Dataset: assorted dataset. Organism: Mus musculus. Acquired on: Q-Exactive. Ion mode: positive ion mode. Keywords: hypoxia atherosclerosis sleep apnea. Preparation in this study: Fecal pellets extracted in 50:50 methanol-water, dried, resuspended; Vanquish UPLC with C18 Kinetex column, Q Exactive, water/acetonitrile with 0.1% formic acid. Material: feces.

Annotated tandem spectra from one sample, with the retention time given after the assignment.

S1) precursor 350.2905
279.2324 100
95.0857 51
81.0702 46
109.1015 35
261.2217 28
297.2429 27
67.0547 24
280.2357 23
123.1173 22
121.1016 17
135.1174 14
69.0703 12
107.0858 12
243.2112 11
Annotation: Main product ions: 279.2324 C18H31O2+, 95.0857 C7H11+, 81.0702 C6H9+. Likely formula C18H36O5 ([M+NH4]+, ion C18H40NO5+). Likely class: Fatty Acyls. (p = 0.95). Elutes at 3.7 min.
Ranked candidates for C18H36O5 [M+NH4]+: Isophloionolic acid, O=C(O)CCCCCCCC(O)C(O)CCCCCCCCO: 0.19; not listed: 0.81

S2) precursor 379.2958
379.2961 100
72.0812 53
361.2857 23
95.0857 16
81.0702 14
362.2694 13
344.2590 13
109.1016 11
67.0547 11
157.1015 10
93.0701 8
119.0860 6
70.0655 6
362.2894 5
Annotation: Fragments: 362.2694 C22H36NO3+, 361.2857 C22H37N2O2+, 344.2590 C22H34NO2+, 95.0857 C7H11+, 81.0702 C6H9+, 72.0812 C4H10N+. Likely formula C22H38N2O3 ([M+H]+, ion C22H39N2O3+). (p = 0.82). Elutes at 3.8 min.

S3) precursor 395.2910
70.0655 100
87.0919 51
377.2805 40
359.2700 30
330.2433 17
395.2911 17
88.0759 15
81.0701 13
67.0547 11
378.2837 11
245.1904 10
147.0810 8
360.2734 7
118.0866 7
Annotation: Assigned ions: 377.2805 C22H37N2O3+, 359.2700 C22H35N2O2+, 87.0919 C4H11N2+, 70.0655 C4H8N+. Likely formula C22H38N2O4 ([M+H]+, ion C22H39N2O4+). (p = 0.84). Elutes at 3.8 min.

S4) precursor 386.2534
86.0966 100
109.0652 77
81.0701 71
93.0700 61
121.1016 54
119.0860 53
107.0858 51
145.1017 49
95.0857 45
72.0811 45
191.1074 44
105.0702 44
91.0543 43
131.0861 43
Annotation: Assigned ions: 121.1016 C9H13+, 109.0652 C7H9O+, 93.0700 C7H9+, 81.0701 C6H9+. Ion formula C20H36NO6+; adduct and structure open. (p = 0.99). Elutes at 3.3 min.

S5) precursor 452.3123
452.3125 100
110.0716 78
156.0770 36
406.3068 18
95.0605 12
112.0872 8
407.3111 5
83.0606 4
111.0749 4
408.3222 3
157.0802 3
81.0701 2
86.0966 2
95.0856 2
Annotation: Assigned ions: 406.3068 C23H40N3O3+, 156.0770 C6H10N3O2+, 110.0716 C5H8N3+, 95.0605 C5H7N2+. Likely formula C24H41N3O5 ([M+H]+, ion C24H42N3O5+). Likely class: Carboxylic acids and derivatives. (p = 0.90). Elutes at 3.4 min.
Ranked candidates for C24H41N3O5 [M+H]+: O=C(O)CCCCCCCCCCCCCCCCC(=O)NC(Cc1cnc[nH]1)C(=O)O (in silico): 0.09; O=C(CCCCCCCC1OC1CCCCCCCCO)NC(Cc1cnc[nH]1)C(=O)O (in silico): 0.05; not listed: 0.86

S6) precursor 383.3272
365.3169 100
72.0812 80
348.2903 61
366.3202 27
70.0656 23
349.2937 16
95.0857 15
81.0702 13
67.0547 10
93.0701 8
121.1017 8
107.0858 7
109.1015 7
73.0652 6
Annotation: Assigned ions: 365.3169 C22H41N2O2+, 348.2903 C22H38NO2+, 95.0857 C7H11+, 81.0702 C6H9+, 72.0812 C4H10N+, 70.0656 C4H8N+. Likely formula C22H42N2O3 ([M+H]+, ion C22H43N2O3+). (p = 0.97). Elutes at 3.9 min.

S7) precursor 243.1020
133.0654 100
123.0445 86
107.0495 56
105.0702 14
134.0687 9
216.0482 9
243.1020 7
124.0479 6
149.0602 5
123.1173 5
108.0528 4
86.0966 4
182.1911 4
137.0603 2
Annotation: Peaks explained: 149.0602 C9H9O2+, 137.0603 C8H9O2+, 133.0654 C9H9O+, 123.0445 C7H7O2+, 107.0495 C7H7O+, 105.0702 C8H9+. Equol, C15H14O3, [M+H]+, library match (level 2). SMILES Oc1ccc(C2COc3cc(O)ccc3C2)cc1. Elutes at 3.6 min.

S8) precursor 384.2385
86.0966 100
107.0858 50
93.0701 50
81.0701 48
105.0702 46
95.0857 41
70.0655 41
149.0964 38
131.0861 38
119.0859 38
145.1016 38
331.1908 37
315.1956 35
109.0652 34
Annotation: Fragments: 149.0964 C10H13O+, 107.0858 C8H11+, 105.0702 C8H9+, 95.0857 C7H11+, 93.0701 C7H9+, 81.0701 C6H9+. Ion formula C20H34NO6+; adduct and structure open. (p = 1.00). Elutes at 3.1 min.

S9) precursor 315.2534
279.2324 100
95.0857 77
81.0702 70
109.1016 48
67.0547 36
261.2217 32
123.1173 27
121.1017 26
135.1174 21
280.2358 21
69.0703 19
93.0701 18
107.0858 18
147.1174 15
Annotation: Assigned ions: 279.2324 C18H31O2+, 95.0857 C7H11+. Likely formula C18H34O4 ([M+H]+, ion C18H35O4+). (p = 0.80). Elutes at 3.7 min.
Ranked candidates for C18H34O4 [M+H]+: 18-hydroxy-(9,10)-epoxy-octadecanoate, O=C(O)CCCCCCCC1OC1CCCCCCCCO: 0.10; not listed: 0.90

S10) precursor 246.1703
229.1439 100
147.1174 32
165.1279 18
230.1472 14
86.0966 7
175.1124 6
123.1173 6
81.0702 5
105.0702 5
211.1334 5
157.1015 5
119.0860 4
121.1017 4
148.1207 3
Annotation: Peaks explained: 229.1439 C12H21O4+, 147.1174 C11H15+. Ion formula C12H24NO4+; adduct and structure open. (p = 1.00). Elutes at 3.5 min.

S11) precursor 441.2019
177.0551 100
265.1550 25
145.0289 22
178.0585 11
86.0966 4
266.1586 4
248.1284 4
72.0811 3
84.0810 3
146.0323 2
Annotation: Losses: C10H8O3 (a feruloyl unit) to 265.1550. Marker ions: 177.0551 feruloyl acylium. Putatively Diferuloyl putrescine (C24H28N2O6, [M+H]+): COc1cc(C=CC(=O)NCCCCNC(=O)C=Cc2ccc(O)c(OC)c2)ccc1O. Elutes at 3.2 min.

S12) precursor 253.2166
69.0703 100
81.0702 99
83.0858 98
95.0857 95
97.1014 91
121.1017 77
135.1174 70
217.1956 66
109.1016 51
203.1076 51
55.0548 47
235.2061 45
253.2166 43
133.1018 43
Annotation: Main product ions: 121.1017 C9H13+, 97.1014 C7H13+, 95.0857 C7H11+, 83.0858 C6H11+, 81.0702 C6H9+, 69.0703 C5H9+. Ion formula C16H29O2+; adduct and structure open. Likely class: Fatty Acyls. (p = 1.00). Elutes at 3.9 min.

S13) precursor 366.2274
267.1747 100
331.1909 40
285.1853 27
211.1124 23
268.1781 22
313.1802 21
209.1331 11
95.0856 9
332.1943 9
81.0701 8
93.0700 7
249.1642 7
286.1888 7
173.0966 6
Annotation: Assigned ions: 331.1909 C20H27O4+, 313.1802 C20H25O3+, 285.1853 C19H25O2+, 267.1747 C19H23O+. Likely formula C20H28O5 ([M+NH4]+, ion C20H32NO5+). (p = 0.92). Elutes at 3.2 min.

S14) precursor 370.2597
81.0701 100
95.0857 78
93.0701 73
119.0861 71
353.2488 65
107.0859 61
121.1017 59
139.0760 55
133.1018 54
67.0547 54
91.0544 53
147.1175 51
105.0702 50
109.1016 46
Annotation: Assigned ions: 95.0857 C7H11+, 81.0701 C6H9+. Ion formula C20H36NO5+; adduct and structure open. (p = 1.00). Elutes at 3.9 min.

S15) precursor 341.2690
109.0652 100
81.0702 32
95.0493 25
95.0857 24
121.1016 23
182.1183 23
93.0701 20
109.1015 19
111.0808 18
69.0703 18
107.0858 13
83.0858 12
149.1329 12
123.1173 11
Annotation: Main product ions: 109.0652 C7H9O+, 95.0857 C7H11+, 95.0493 C6H7O+, 81.0702 C6H9+. Ion formula C20H37O4+; adduct and structure open. (p = 1.00). Elutes at 3.4 min.

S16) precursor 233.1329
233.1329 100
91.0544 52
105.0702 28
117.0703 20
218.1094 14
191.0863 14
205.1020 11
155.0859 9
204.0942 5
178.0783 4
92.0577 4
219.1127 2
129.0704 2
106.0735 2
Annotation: Fragment formulas: 117.0703 C9H9+, 105.0702 C8H9+, 91.0544 C7H7+. Ion formula C18H17+; adduct and structure open. (p = 1.00). Elutes at 3.7 min.

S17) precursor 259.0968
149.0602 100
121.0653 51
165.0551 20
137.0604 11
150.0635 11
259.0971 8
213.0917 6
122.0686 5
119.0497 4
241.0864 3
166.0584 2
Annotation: Assigned ions: 149.0602 C9H9O2+, 121.0653 C8H9O+. O-Desmethylangolensin, CC(C(=O)c1ccc(O)cc1O)c1ccc(O)cc1; C15H14O4, [M+H]+. No standard was run. Likely class: Stilbenes. (p = 0.97). Elutes at 3.8 min.
Ranked candidates for C15H14O4 [M+H]+: O-Desmethylangolensin, CC(C(=O)c1ccc(O)cc1O)c1ccc(O)cc1: 0.97; not listed: 0.03

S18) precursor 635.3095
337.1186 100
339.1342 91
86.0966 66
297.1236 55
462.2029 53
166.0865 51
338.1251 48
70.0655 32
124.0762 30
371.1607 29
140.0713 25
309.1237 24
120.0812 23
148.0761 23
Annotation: Peaks explained: 339.1342 C19H19N2O4+, 337.1186 C19H17N2O4+, 297.1236 C17H17N2O3+, 86.0966 C5H12N+. Likely formula C34H42N4O8 ([M+H]+, ion C34H43N4O8+). (p = 0.91). Elutes at 3.3 min.
Ranked candidates for C34H42N4O8 [M+H]+: CCC1=C(C)C(Cc2[nH]c(C3c4[nH]c(CC5NC(=O)C(C)=C5CCO)c(C)c4C(=O)C3C(=O)OC)c(CCC(=O)O)c2C)NC1=O (in silico): 0.12; not listed: 0.88

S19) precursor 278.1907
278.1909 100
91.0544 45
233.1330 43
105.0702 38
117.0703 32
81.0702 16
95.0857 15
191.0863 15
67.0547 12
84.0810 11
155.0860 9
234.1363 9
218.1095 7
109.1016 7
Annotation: Fragments: 233.1330 C18H17+, 91.0544 C7H7+. C20H23N, [M+H]+: Amitriptyline or an isomer (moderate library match). c12ccccc1C(=CCCN(C)C)c1ccccc1CC2. Elutes at 3.9 min.

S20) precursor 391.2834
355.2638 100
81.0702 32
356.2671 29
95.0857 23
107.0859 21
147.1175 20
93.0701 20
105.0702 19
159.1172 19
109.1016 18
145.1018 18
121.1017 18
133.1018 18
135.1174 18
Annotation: The precursor loses H4O2 (two waters) to 355.2638. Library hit: cholic acid; C24H40O5; [M+H-H2O]+; C1CC2(C)C(CC1O)CC(O)C1C2CC(O)C2(C)C(C(C)CCC(=O)O)CCC12. Elutes at 3.7 min.

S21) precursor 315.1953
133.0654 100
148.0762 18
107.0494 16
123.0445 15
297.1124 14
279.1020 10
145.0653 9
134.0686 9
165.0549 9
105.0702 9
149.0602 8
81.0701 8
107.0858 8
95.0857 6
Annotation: Ion formula C20H27O3+; adduct and structure open. (p = 1.00). Elutes at 3.1 min.

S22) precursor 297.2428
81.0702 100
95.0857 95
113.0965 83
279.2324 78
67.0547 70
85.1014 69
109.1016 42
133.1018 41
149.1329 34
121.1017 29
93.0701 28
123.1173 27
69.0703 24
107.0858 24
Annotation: Assigned ions: 113.0965 C7H13O+, 95.0857 C7H11+, 81.0702 C6H9+. Ion formula C18H33O3+; adduct and structure open. (p = 1.00). Elutes at 3.9 min.

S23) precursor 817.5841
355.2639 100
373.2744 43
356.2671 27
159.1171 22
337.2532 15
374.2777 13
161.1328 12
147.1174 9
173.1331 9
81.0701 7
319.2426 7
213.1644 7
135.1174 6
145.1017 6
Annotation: Peaks explained: 373.2744 C24H37O3+, 355.2639 C24H35O2+, 337.2532 C24H33O+, 161.1328 C12H17+, 159.1171 C12H15+, 147.1174 C11H15+. Ion formula C48H81O10+; adduct and structure open. Likely class: Steroids and steroid derivatives. (p = 1.00). Elutes at 3.9 min.
Ranked candidates for C24H40O5 [2M+H]+: Muricholic acid, CC(CCC(=O)O)C1CCC2C3C(O)C(O)C4CC(O)CCC4(C)C3CCC12C: 0.30; not listed: 0.70

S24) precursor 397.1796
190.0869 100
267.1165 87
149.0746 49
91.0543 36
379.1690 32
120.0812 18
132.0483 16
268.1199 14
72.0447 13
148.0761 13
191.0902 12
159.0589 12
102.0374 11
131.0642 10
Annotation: Main product ions: 379.1690 C19H27N2O4S+, 267.1165 C13H19N2O2S+, 190.0869 C11H12NO2+, 149.0746 C5H13N2OS+, 120.0812 C8H10N+, 91.0543 C7H7+. Likely formula C19H28N2O5S ([M+H]+, ion C19H29N2O5S+). (p = 0.99). Elutes at 3.3 min.
Ranked candidates for C19H28N2O5S [M+H]+: CC(C)(CO)C(O)C(=O)NCCC(=O)NCCSC(=O)Cc1ccccc1 (in silico): 0.21; not listed: 0.79

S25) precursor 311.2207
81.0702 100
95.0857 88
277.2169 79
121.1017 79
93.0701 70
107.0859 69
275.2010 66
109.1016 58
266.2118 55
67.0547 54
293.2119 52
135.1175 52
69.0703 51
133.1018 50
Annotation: Fragments: 95.0857 C7H11+, 81.0702 C6H9+. Ion formula C18H31O4+; adduct and structure open. (p = 1.00). Elutes at 3.9 min.

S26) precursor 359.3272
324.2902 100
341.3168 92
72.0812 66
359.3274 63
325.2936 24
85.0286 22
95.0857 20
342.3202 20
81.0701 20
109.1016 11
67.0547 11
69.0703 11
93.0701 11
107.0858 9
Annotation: Main product ions: 341.3168 C20H41N2O2+, 324.2902 C20H38NO2+, 72.0812 C4H10N+. Likely formula C20H42N2O3 ([M+H]+, ion C20H43N2O3+). (p = 0.97). Elutes at 4.0 min.
Ranked candidates for C20H42N2O3 [M+H]+: NCCCCNC(=O)CCCCCCCCC(O)CCCCCCO (in silico): 0.09; NCCCCNC(=O)CCCCCCCC(O)CCCCCCCO (in silico): 0.07; not listed: 0.84

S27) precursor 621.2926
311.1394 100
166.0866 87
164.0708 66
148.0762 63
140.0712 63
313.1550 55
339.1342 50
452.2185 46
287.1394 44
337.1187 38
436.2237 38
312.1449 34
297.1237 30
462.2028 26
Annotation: Peaks explained: 311.1394 C18H19N2O3+, 166.0866 C9H12NO2+. Likely formula C33H40N4O8 ([M+H]+, ion C33H41N4O8+). (p = 0.98). Elutes at 3.1 min.

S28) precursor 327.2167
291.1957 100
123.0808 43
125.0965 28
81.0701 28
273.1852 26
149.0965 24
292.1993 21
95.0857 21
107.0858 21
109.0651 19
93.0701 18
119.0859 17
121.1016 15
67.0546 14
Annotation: Fragment formulas: 291.1957 C18H27O3+, 273.1852 C18H25O2+, 149.0965 C10H13O+, 125.0965 C8H13O+, 123.0808 C8H11O+, 81.0701 C6H9+. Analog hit: FA 18:2;O3 | [M+H-H2O]+ | delta +15.9949 | +O. Ion formula C18H31O5+. The formula is firmer than the structure. Elutes at 3.1 min.

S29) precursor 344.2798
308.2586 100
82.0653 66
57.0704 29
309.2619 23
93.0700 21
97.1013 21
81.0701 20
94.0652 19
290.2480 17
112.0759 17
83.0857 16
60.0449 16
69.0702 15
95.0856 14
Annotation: Assigned ions: 308.2586 C19H34NO2+, 82.0653 C5H8N+. Ion formula C19H38NO4+; adduct and structure open. (p = 0.99). Elutes at 3.2 min.

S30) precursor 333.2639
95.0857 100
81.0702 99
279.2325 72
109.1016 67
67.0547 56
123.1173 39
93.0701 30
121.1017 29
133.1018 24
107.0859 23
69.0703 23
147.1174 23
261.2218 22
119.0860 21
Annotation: Assigned ions: 279.2325 C18H31O2+, 95.0857 C7H11+, 81.0702 C6H9+. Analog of 13,14-dihydro Prostaglandin F1-alpha (CCCCCC(O)CCC1C(O)CC(O)C1CCCCCCC(=O)O); mass difference -26.0157, -C2H2. That gives C18H36O5 ([M+H]+). Probably C2H2 fewer; the site is not known. The link is tentative. Elutes at 3.6 min.
